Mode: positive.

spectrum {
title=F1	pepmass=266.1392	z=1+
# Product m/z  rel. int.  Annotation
85.0287  100  C4H5O2+
266.1382  29  C14H20NO4+ precursor
207.0657  17  C11H11O4+ (C3H9N lost)
60.0815  7  C3H10N+
105.0337  7  C7H5O+
91.8692  5
203.0794  4
229.8247  4
69.0262  3
57.9609  3
}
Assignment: The ion is C14H20NO4+. Observed at 122 s.

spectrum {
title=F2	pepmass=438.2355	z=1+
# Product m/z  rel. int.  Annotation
86.0967  100  C5H12N+
136.0760  30  C8H10NO+
188.1397  16  C8H18N3O2+
173.1288  11  C8H17N2O2+
223.1087  8  C11H15N2O3+
251.1037  8  C12H15N2O4+
346.1774  7  C18H24N3O4+ (C2H8N2O2 lost)
233.0926  6  C12H13N2O3+
70.0656  6  C4H8N+
171.1133  5  C8H15N2O2+
201.1244  5  C9H17N2O3+
137.0792  3
216.0671  2
87.1003  2
275.1731  2
427.4442  2
}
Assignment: Likely formula C20H31N5O6 ([M+H]+, ion C20H32N5O6+). Observed at 123 s.

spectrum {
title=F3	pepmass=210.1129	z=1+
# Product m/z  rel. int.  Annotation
210.1129  100  C11H16NO3+ precursor
140.1076  24  C8H14NO+ (C3H2O2 lost)
192.1026  20  C11H14NO2+ (H2O lost)
100.0760  18  C5H10NO+
182.1180  16  C10H16NO2+ (CO lost)
168.1023  15  C9H14NO2+ (C2H2O lost)
164.1075  15  C10H14NO+ (CH2O2 lost)
82.0656  10  C5H8N+
84.9602  10
152.0713  9  C8H10NO2+ (C3H6O lost)
191.0407  8
130.1240  7
116.1358  7
136.1122  7  C9H14N+ (C2H2O3 lost)
}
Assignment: The ion is C11H16NO3+. Observed at 130 s.

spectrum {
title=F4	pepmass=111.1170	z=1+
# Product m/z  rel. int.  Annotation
69.0704  100  C5H9+ (C3H6 lost)
70.9422  25
55.0548  24  C4H7+ (C4H8 lost)
88.9526  9
69.9344  5
83.0858  3
70.0736  3
87.0042  3
88.0041  3
67.0547  2
}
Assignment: The ion is C8H15+. Observed at 135 s.

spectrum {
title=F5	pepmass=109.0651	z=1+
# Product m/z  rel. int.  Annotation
81.0702  100  C6H9+ (CO lost)
79.0546  60  C6H7+ (CH2O lost)
109.0650  56  C7H9O+ precursor
87.0043  35
67.0547  13  C5H7+ (C2H2O lost)
69.0340  10  C4H5O+ (C3H4 lost)
77.9991  6
53.0392  5  C4H5+ (C3H4O lost)
96.0095  4
86.0067  3
65.0391  2
67.9352  2
82.0736  2
72.9375  2
}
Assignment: The ion is C7H9O+. Observed at 138 s.

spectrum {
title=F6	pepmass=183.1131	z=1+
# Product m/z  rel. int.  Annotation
155.1181  100  C8H15N2O+ (CO lost)
127.1232  62  C7H15N2+ (C2O2 lost)
86.0967  22  C5H12N+ (C4H3NO2 lost)
98.0966  15  C6H12N+ (C3H3NO2 lost)
99.0555  11  C4H7N2O+ (C5H8O lost)
183.1134  9  C9H15N2O2+ precursor
84.0810  4  C5H10N+ (C4H5NO2 lost)
156.1220  4
69.0703  4
113.9635  3
138.0917  3
112.0634  3
100.1126  2
72.0448  2
87.0556  2
}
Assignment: The ion is C9H15N2O2+. Likely class: Carboxylic acids and derivatives. Observed at 139 s.

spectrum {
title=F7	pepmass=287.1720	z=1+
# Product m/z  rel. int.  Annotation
287.1721  100  C12H23N4O4+ precursor
70.0656  49  C4H8N+
112.0870  28  C5H10N3+
116.0708  15  C5H10NO2+
228.1243  13  C11H18NO4+ (CH5N3 lost)
175.1192  11  C6H15N4O2+
85.0651  7  C5H9O+
158.0928  7  C6H12N3O2+
184.1336  6  C10H18NO2+
57.0705  6
227.1393  6  C11H19N2O3+ (CH4N2O lost)
72.0812  6  C4H10N+
115.0867  5  C5H11N2O+
174.0872  4
60.0561  3
73.0653  3
200.1291  3
265.0920  2
201.1301  2
100.0760  2
71.0496  2  C4H7O+
}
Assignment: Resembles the [M+H]+ spectrum of Arg-C6:0 (CCCCCC(=O)NC(CCCN=C(N)N)C(=O)O, m/z 273.1921); the precursor differs by +O -H2. That gives C12H22N4O4 ([M+H]+). Treat the relationship as a lead only. Observed at 142 s.

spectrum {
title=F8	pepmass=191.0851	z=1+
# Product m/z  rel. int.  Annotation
114.0552  100  C5H8NO2+ (C2H7NS lost)
103.0214  65  C4H7OS+ (C3H8N2O lost)
120.0480  64  C4H10NOS+ (C3H5NO lost)
149.0746  46  C5H13N2OS+ (C2H2O lost)
191.0850  42  C7H15N2O2S+ precursor
72.0448  24  C3H6NO+
132.0480  19  C5H10NOS+ (C2H5NO lost)
102.0374  18  C4H8NS+ (C3H7NO2 lost)
78.0376  15  C2H8NS+
174.0587  14  C7H12NO2S+ (NH3 lost)
131.0639  14  C5H11N2S+ (C2H4O2 lost)
114.0378  13  C5H8NS+ (C2H7NO2 lost)
120.0808  4
86.0601  3
61.0112  3
115.0587  3
162.0586  2
}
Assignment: Likely formula C7H14N2O2S ([M+H]+, ion C7H15N2O2S+). Observed at 149 s.
Possible structures for C7H14N2O2S [M+H]+ (probability): S-[2-(3-aminopropanoylamino)ethyl] ethanethioate, CC(=O)SCCNC(=O)CCN, p=38% | CC(=O)NCCC(=O)SCCN (in silico), p=4% | not listed, p=58%

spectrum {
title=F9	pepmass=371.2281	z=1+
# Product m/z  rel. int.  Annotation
89.0599  100  C4H9O2+
133.0861  51  C6H13O3+
177.1125  10  C8H17O4+
70.0656  8
87.0443  3
90.0632  3
371.2288  3  C16H35O9+ precursor
84.0447  3
84.0810  3
110.0718  2
86.0967  2
}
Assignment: [M+H]+ of C16H34O9: Octaethylene glycol, OCCOCCOCCOCCOCCOCCOCCOCCO. Observed at 150 s.
Possible structures for C16H34O9 [M+H]+ (probability): Octaethylene glycol, OCCOCCOCCOCCOCCOCCOCCOCCO, p=91% | not listed, p=9%

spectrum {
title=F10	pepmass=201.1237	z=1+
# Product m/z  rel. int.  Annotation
173.1287  100  C8H17N2O2+ (CO lost)
72.0812  69  C4H10N+
74.0604  56  C3H8NO+
101.0712  56  C4H9N2O+
128.1071  39  C7H14NO+ (C2H3NO2 lost)
56.0501  15  C3H6N+
129.1023  14  C6H13N2O+ (C3H4O2 lost)
110.0966  9  C7H12N+ (C2H5NO3 lost)
58.0657  8  C3H8N+
84.0446  8  C4H6NO+
112.0758  6  C6H10NO+ (C3H7NO2 lost)
86.0966  5  C5H12N+
174.1319  5
112.1125  3
55.0547  3
155.1183  3
73.0401  3
}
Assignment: The ion is C9H17N2O3+. Observed at 159 s.
Possible structures for C9H16N2O3 [M+H]+ (probability): 3-[(1R)-1-hydroxyethyl]-6-propan-2-ylpiperazine-2,5-dione, CC(C)C1NC(=O)C(C(C)O)NC1=O, p=26% | not listed, p=74%

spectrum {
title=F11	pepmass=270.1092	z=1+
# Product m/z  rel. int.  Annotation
84.0447  100  C4H6NO+
171.0767  33  C7H11N2O3+ (C4H5NO2 lost)
199.0716  20  C8H11N2O4+ (C3H5NO lost)
129.0658  3
114.0553  3
70.0656  3
154.0504  2
84.0811  2
}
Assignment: The ion is C11H16N3O5+. Observed at 166 s.

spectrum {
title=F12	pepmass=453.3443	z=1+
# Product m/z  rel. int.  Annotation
453.3442  100  C24H45N4O4+ precursor
435.3337  68  C24H43N4O3+ (H2O lost)
209.1652  56  C12H21N2O+
114.0916  54  C6H12NO+
322.2495  42  C18H32N3O2+
96.0809  21  C6H10N+
226.1920  15  C12H24N3O+
228.1600  14  C12H22NO3+
113.1075  12  C6H13N2+
227.1757  8  C12H23N2O2+
436.3369  7
340.2597  6  C18H34N3O3+
339.2755  5  C18H35N4O2+
69.0704  4  C5H9+
208.1817  4  C12H22N3+
323.2538  4
210.1688  3
321.2645  2
115.0756  1
}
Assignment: The ion is C24H45N4O4+. Observed at 173 s.

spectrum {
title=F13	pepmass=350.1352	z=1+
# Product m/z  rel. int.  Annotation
229.0978  100  C13H13N2O2+
70.0656  33  C4H8N+
272.1037  11  C14H14N3O3+ (C2H6O3 lost)
120.0808  11  C8H10N+
350.1360  8  C16H20N3O6+ precursor
191.1182  8  C11H15N2O+
84.0447  6  C4H6NO+
72.0811  5  C4H10N+
201.1031  4  C12H13N2O+
230.1024  4
213.1040  3
344.3617  2
114.0917  2
}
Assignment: C16H20N3O6+ fits the precursor and fragments; [M+H]+ of C16H19N3O6. Structure not assigned. Observed at 179 s.

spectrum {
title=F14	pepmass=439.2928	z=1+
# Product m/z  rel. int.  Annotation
70.0656  100  C4H8N+
211.1445  62  C11H19N2O2+
183.1495  59  C10H19N2O+
86.0967  54  C5H12N+
229.1553  32  C11H21N2O3+
116.0708  24  C5H10NO2+
324.2290  18  C17H30N3O3+
439.2890  9  C22H39N4O5+ precursor
104.0530  6
129.1027  6  C6H13N2O+
326.2077  5  C16H28N3O4+
114.0915  5  C6H12NO+
98.0602  5  C5H8NO+
217.1344  5  C13H17N2O+
120.0811  5  C8H10N+
84.0449  5  C4H6NO+
126.0549  4  C6H8NO2+
91.8661  4
72.0811  4
226.1557  4
56.0501  3
84.0812  3
}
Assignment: Likely formula C22H38N4O5 ([M+H]+, ion C22H39N4O5+). Observed at 188 s.
Possible structures for C22H38N4O5 [M+H]+ (probability): CC(C)CC(N)C(=O)N1CCCC1C(=O)N1CCCC1C(=O)NC(CC(C)C)C(=O)O, p=4% | CCC(C)C(NC(=O)C1CCCN1C(=O)C1CCCN1C(=O)C(N)CC(C)C)C(=O)O (in silico), p=4% | CCC(C)C(N)C(=O)N1CCCC1C(=O)N1CCCC1C(=O)NC(C(=O)O)C(C)CC (in silico), p=3% | CCC(C)C(N)C(=O)N1CCCC1C(=O)N1CCCC1C(=O)NC(CC(C)C)C(=O)O (in silico), p=3% | not listed, p=86%

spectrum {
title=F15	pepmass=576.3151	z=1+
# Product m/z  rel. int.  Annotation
136.0758  100  C8H10NO+
576.3143  85  C27H42N7O7+ precursor
240.1346  84  C11H18N3O3+
358.1759  61  C19H24N3O4+
357.1927  54
86.0965  45  C5H12N+
143.0818  40  C6H11N2O2+
70.0656  40  C4H8N+
400.1979  39  C20H26N5O4+
95.0606  37  C5H7N2+
282.1567  37  C12H20N5O3+
300.1666  36  C12H22N5O4+
463.2308  35  C21H31N6O6+
195.1126  20  C10H15N2O2+
72.0812  15  C4H10N+
404.1817  9  C20H26N3O6+
121.0647  9  C8H9O+
428.1943  8  C21H26N5O5+
132.1022  8  C6H14NO2+
119.0491  7  C8H7O+
359.1819  6
494.7282  5
}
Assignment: Likely formula C27H41N7O7 ([M+H]+, ion C27H42N7O7+). Observed at 196 s.

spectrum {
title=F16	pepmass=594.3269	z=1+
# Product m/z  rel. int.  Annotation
594.3269  100  C30H45N5NaO6+ precursor
481.2422  85  C24H34N4NaO5+
334.1737  74
70.0655  22  C4H8N+
237.1211  19  C10H18N2NaO3+
86.0966  12  C5H12N+
435.2365  11  C23H32N4NaO3+
138.0527  9  C5H9NNaO2+
482.2450  7
382.1745  6  C19H25N3NaO4+
219.1121  6
120.0814  4  C8H10N+
129.1024  4  C6H13N2O+
508.9385  4
238.1228  4
316.1633  4  C15H23N3NaO3+
155.0812  4  C7H11N2O2+
269.9188  3
296.1857  3
84.0811  3
}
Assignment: Likely formula C30H45N5O6 ([M+Na]+, ion C30H45N5NaO6+). Observed at 214 s.
Possible structures for C30H45N5O6 [M+Na]+ (probability): CCC(C)C(NC(=O)C(Cc1ccccc1)NC(=O)C1CCCN1C(=O)C1CCCN1C(=O)C(N)C(C)C)C(=O)O (in silico), p=9% | CC(C)CC(NC(=O)C(Cc1ccccc1)NC(=O)C1CCCN1C(=O)C1CCCN1C(=O)C(N)C(C)C)C(=O)O, p=8% | not listed, p=83%

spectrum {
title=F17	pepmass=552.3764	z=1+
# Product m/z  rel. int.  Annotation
70.0656  100  C4H8N+
229.1551  99  C11H21N2O3+
211.1444  46  C11H19N2O2+
86.0966  39  C5H12N+
183.1495  39  C10H19N2O+
324.2286  10  C17H30N3O3+
552.3760  6  C28H50N5O6+ precursor
230.1585  5
342.2390  5  C17H32N3O4+
98.0602  3
126.0550  3
212.1475  3
}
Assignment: Likely formula C28H49N5O6 ([M+H]+, ion C28H50N5O6+). Observed at 221 s.
Possible structures for C28H49N5O6 [M+H]+ (probability): CC(C)CC(N)C(=O)N1CCCC1C(=O)NC(CC(C)C)C(=O)N1CCCC1C(=O)NC(CC(C)C)C(=O)O, p=22% | CCC(C)C(N)C(=O)N1CCCC1C(=O)NC(C(=O)N1CCCC1C(=O)NC(C(=O)O)C(C)CC)C(C)CC (in silico), p=14% | not listed, p=64%

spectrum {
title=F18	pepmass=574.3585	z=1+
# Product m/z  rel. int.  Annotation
574.3582  100  C28H49N5NaO6+ precursor
70.0656  64  C4H8N+
461.2733  54  C22H38N4NaO5+
72.0812  36  C4H10N+
364.2209  36
120.0807  26  C8H10N+
86.0967  24  C5H12N+
251.1369  16  C11H20N2NaO3+
91.8690  14
217.1340  12  C13H17N2O+
318.2148  10
462.2773  10
138.0530  8  C5H9NNaO2+
169.1338  6  C9H17N2O+
112.0868  6  C5H10N3+
78.9412  4
}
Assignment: Likely formula C28H49N5O6 ([M+Na]+, ion C28H49N5NaO6+). This ion alone may not settle the call. Observed at 222 s.

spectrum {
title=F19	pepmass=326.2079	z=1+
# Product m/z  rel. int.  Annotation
70.0655  100  C4H8N+
229.1551  73  C11H21N2O3+ (C5H7NO lost)
326.2080  36  C16H28N3O4+ precursor
98.0604  8  C5H8NO+
126.0552  7  C6H8NO2+
195.1128  4
230.1577  4
183.1500  3
167.1185  2
86.0969  2
}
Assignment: Likely formula C16H27N3O4 ([M+H]+, ion C16H28N3O4+). Observed at 238 s.
Possible structures for C16H27N3O4 [M+H]+ (probability): Pro-Ile-Pro, CCC(C)C(NC(=O)C1CCCN1)C(=O)N1CCCC1C(=O)O, p=8% | Ile-Pro-Pro, CCC(C)C(N)C(=O)N1CCCC1C(=O)N1CCCC1C(=O)O, p=8% | Pro-Leu-Pro, CC(C)CC(NC(=O)C1CCCN1)C(=O)N1CCCC1C(=O)O, p=7% | not listed, p=77%

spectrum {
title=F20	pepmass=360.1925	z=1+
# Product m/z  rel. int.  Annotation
70.0655  100  C4H8N+
263.1396  56  C14H19N2O3+ (C5H7NO lost)
360.1917  24  C19H26N3O4+ precursor
98.0602  8  C5H8NO+
126.0554  6  C6H8NO2+
120.0808  4  C8H10N+
166.0861  4
264.1436  3
195.1128  3
312.8045  2
71.0688  2
69.0336  2
90.9973  2
}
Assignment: Likely formula C19H25N3O4 ([M+H]+, ion C19H26N3O4+). Observed at 247 s.
Possible structures for C19H25N3O4 [M+H]+ (probability): Pro-Pro-Phe, O=C(O)C(Cc1ccccc1)NC(=O)C1CCCN1C(=O)C1CCCN1, p=51% | Pro-Phe-Pro, O=C(NC(Cc1ccccc1)C(=O)N1CCCC1C(=O)O)C1CCCN1, p=4% | not listed, p=45%

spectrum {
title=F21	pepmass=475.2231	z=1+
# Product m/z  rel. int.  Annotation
70.0656  100  C4H8N+
227.1031  58  C10H15N2O4+
199.1079  36  C9H15N2O3+
150.0586  15  C5H12NO2S+
72.0812  11  C4H10N+
326.1716  11  C15H24N3O5+
249.1272  7
183.1135  6  C9H15N2O2+
201.1236  6  C9H17N2O3+
71.0690  5
475.2228  4  C20H35N4O7S+ precursor
120.0810  4
126.0550  3
228.1074  3
280.1753  3
218.1386  3
}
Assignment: Likely formula C20H34N4O7S ([M+H]+, ion C20H35N4O7S+). Observed at 263 s.
Possible structures for C20H34N4O7S [M+H]+ (probability): CSCCC(NC(=O)C(NC(=O)C(CCC(=O)O)NC(=O)C1CCCN1)C(C)C)C(=O)O (in silico), p=21% | not listed, p=79%

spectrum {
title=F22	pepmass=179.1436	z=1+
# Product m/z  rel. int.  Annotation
179.1433  100  C12H19O+ precursor
161.1327  75  C12H17+ (H2O lost)
119.0859  37  C9H11+ (C3H8O lost)
95.0855  31  C7H11+ (C5H8O lost)
56.9655  28
128.9510  24
133.1013  22  C10H13+ (C2H6O lost)
105.0701  21  C8H9+ (C4H10O lost)
135.1171  20  C10H15+ (C2H4O lost)
137.0963  19  C9H13O+ (C3H6 lost)
81.0702  14  C6H9+ (C6H10O lost)
97.9917  13
121.1012  13  C9H13+ (C3H6O lost)
67.0549  13  C5H7+
175.0277  13
91.0547  11  C7H7+ (C5H12O lost)
155.9751  10
146.9615  9
91.8691  9
107.0858  9  C8H11+ (C4H8O lost)
79.0547  8  C6H7+
109.0649  8  C7H9O+ (C5H10 lost)
}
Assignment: The ion is C12H19O+. Observed at 278 s.

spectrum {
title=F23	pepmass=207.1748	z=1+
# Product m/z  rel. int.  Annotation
207.1746  100  C14H23O+ precursor
189.1640  70  C14H21+ (H2O lost)
95.0858  33  C7H11+
133.1013  30  C10H13+ (C4H10O lost)
84.9600  28
81.0701  24  C6H9+
119.0859  23  C9H11+ (C5H12O lost)
109.1015  22  C8H13+ (C6H10O lost)
107.0857  21  C8H11+
121.1014  18  C9H13+ (C5H10O lost)
147.1172  16  C11H15+ (C3H8O lost)
83.0858  15  C6H11+
69.0704  15  C5H9+
149.1322  11  C11H17+ (C3H6O lost)
137.0963  11  C9H13O+ (C5H10 lost)
67.0547  11  C5H7+
135.1164  11  C10H15+ (C4H8O lost)
55.0548  10  C4H7+
105.0700  10  C8H9+
163.1487  9  C12H19+ (C2H4O lost)
93.0701  9  C7H9+
161.1326  9  C12H17+ (C2H6O lost)
}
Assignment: The ion is C14H23O+. Observed at 294 s.

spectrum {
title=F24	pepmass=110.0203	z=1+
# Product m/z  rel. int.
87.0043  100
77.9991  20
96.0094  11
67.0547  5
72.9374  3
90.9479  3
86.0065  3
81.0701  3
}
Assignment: No confident match or formula. Observed at 304 s.

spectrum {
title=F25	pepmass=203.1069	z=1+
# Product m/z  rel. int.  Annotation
203.1066  100  C13H15O2+ precursor
161.0961  34  C11H13O+ (C2H2O lost)
185.0963  19  C13H13O+ (H2O lost)
175.1120  9  C12H15O+ (CO lost)
133.1015  7  C10H13+ (C3H2O2 lost)
175.0759  7  C11H11O2+ (C2H4 lost)
160.0882  6  C11H12O+•
111.9689  6
188.0847  5
121.0644  5  C8H9O+ (C5H6O lost)
132.1147  5
}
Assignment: The ion is C13H15O2+. Observed at 308 s.

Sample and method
Species: Pseudomonas psychrophila
Acquired on: Q Exactive
Preparation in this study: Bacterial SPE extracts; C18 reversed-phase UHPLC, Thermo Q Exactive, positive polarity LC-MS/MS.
Run details: method: C18 RP, positive, Q Exactive
Title: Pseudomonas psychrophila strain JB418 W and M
